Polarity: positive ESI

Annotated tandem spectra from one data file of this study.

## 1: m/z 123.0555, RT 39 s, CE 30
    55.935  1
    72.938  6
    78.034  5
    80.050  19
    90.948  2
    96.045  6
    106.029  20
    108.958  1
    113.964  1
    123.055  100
The ion is C6H7N2O+. Class: Pyridines and derivatives. Estimated probability 1.00.
Peak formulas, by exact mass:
78.034 C5H4N+ loss of CH3NO
80.050 C5H6N+ loss of HNCO
96.045 C5H6NO+ loss of HCN
106.029 C6H4NO+ loss of NH3
123.055 C6H7N2O+ (precursor)

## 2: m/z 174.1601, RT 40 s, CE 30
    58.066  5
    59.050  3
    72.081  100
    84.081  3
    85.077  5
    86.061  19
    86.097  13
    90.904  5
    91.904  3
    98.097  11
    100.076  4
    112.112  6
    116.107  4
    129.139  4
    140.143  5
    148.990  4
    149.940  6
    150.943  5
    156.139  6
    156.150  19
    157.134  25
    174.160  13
Likely formula C8H19N3O ([M+H]+, ion C8H20N3O+). Estimated probability 0.93.
Ranked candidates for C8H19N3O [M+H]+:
N-[3-(4-aminobutylamino)propyl]formamide, NCCCCNCCCNC=O (in silico) 9%
NCCCCN(C=O)CCCN (in silico) 6%
NCCCNCCCCNC=O (in silico) 3%
none of these 82%
Peak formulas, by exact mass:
58.066 C3H8N+
72.081 C4H10N+
85.077 C4H9N2+ loss of C4H11NO
86.061 C4H8NO+ loss of C4H12N2
86.097 C5H12N+ loss of C3H8N2O
98.097 C6H12N+ loss of C2H8N2O
112.112 C7H14N+ loss of CH6N2O
156.150 C8H18N3+ loss of H2O
157.134 C8H17N2O+ loss of NH3
174.160 C8H20N3O+ (precursor)

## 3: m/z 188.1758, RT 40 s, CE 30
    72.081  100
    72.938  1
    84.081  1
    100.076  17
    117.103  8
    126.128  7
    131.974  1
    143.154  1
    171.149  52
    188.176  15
Putatively N1-Acetylspermidine (C9H21N3O, [M+H]+): CC(=O)NCCCNCCCCN.
Peak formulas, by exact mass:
72.081 C4H10N+ from *CCCCN
84.081 C5H10N+
100.076 C5H10NO+ from *CCCNC(C)=O
117.103 C5H13N2O+ from *NCCCNC(C)=O
171.149 C9H19N2O+ loss of NH3
188.176 C9H22N3O+ (precursor)

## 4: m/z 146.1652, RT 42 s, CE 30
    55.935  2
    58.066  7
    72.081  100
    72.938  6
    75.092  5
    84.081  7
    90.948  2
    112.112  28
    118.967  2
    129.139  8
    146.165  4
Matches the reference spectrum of spermidine. Formula C7H19N3, ion [M+H]+, structure NCCCCNCCCN.
Peak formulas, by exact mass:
58.066 C3H8N+ loss of C4H12N2
72.081 C4H10N+ from *CCCCN
75.092 C3H11N2+ loss of C4H9N
129.139 C7H17N2+ loss of NH3
146.165 C7H20N3+ (precursor)

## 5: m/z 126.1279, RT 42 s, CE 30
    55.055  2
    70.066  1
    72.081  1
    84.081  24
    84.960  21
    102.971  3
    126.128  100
The ion is C8H16N+. Possibly formed in the source. Estimated probability 0.96.
Peak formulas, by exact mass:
55.055 C4H7+ loss of C4H9N
70.066 C4H8N+ loss of C4H8
84.081 C5H10N+ loss of C3H6
126.128 C8H16N+ (precursor)

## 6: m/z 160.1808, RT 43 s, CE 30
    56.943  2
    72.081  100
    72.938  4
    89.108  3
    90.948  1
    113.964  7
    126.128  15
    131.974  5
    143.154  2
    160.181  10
The ion is C8H22N3+. Class: Organonitrogen compounds. Estimated probability 1.00.
Peak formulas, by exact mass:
72.081 C4H10N+ loss of C4H12N2
160.181 C8H22N3+ (precursor)

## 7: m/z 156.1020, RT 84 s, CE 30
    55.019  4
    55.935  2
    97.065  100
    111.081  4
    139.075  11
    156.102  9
The ion is C8H14NO2+. Estimated probability 0.99.
Peak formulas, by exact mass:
97.065 C6H9O+ loss of C2H5NO
139.075 C8H11O2+ loss of NH3
156.102 C8H14NO2+ (precursor)

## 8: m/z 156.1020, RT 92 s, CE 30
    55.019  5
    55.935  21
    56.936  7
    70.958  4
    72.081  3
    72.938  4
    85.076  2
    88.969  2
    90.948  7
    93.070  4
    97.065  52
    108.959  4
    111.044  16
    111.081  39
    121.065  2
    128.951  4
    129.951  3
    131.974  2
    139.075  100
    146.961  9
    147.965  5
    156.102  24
The ion is C8H14NO2+. Estimated probability 1.00.
Peak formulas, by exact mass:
55.019 C3H3O+
93.070 C7H9+ loss of CH5NO2
97.065 C6H9O+ loss of C2H5NO
111.044 C6H7O2+ loss of C2H7N
111.081 C7H11O+ loss of CH3NO
139.075 C8H11O2+ loss of NH3
156.102 C8H14NO2+ (precursor)

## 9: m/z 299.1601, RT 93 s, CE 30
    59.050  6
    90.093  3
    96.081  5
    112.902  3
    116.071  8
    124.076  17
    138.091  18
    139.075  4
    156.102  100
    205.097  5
The ion is C14H23N2O5+. Class: Carboxylic acids and derivatives. Estimated probability 0.99.
Peak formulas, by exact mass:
59.050 C3H7O+
96.081 C6H10N+
116.071 C5H10NO2+
124.076 C7H10NO+
138.091 C8H12NO+
156.102 C8H14NO2+

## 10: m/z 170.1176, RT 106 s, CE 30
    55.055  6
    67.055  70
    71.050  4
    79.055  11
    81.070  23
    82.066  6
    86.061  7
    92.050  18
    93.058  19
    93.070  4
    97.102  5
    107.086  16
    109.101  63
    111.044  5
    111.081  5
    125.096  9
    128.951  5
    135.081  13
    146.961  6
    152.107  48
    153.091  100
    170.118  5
The ion is C9H16NO2+. Estimated probability 0.99.
Peak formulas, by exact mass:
55.055 C4H7+
67.055 C5H7+
71.050 C4H7O+ loss of C5H9NO
79.055 C6H7+ loss of C3H9NO2
81.070 C6H9+ loss of C3H7NO2
82.066 C5H8N+ loss of C4H8O2
86.061 C4H8NO+ loss of C5H8O
92.050 C6H6N+ loss of C3H10O2
93.058 C6H7N+•
93.070 C7H9+ loss of C2H7NO2
97.102 C7H13+ loss of C2H3NO2
107.086 C8H11+ loss of CH5NO2
109.101 C8H13+ loss of CH3NO2
111.044 C6H7O2+ loss of C3H9N
111.081 C7H11O+ loss of C2H5NO
125.096 C8H13O+ loss of CH3NO
135.081 C9H11O+ loss of H2O + NH3
152.107 C9H14NO+ loss of H2O
153.091 C9H13O2+ loss of NH3
170.118 C9H16NO2+ (precursor)

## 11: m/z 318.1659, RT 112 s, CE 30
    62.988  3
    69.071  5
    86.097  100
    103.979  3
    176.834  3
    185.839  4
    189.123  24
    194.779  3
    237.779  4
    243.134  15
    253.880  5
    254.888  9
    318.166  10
Likely formula C13H23N3O6 ([M+H]+, ion C13H24N3O6+). Class: Carboxylic acids and derivatives. Estimated probability 0.95.
Ranked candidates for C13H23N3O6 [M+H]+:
gamma-Glu-Leu-Gly, CC(C)CC(NC(=O)CCC(N)C(=O)O)C(=O)NCC(=O)O 15%
CCC(C)C(NC(=O)CCC(N)C(=O)O)C(=O)NCC(=O)O (in silico) 10%
none of these 75%
Peak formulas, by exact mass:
69.071 C5H9+
86.097 C5H12N+
189.123 C8H17N2O3+
243.134 C11H19N2O4+ loss of C2H5NO2
318.166 C13H24N3O6+ (precursor)

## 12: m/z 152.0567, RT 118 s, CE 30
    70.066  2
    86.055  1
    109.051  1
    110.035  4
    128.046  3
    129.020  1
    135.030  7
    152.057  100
The ion is C5H6N5O+. Class: Imidazopyrimidines. Estimated probability 1.00.
Peak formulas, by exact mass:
109.051 C4H5N4+ loss of HNCO
110.035 C4H4N3O+ loss of CH2N2
135.030 C5H3N4O+ loss of NH3
152.057 C5H6N5O+ (precursor)
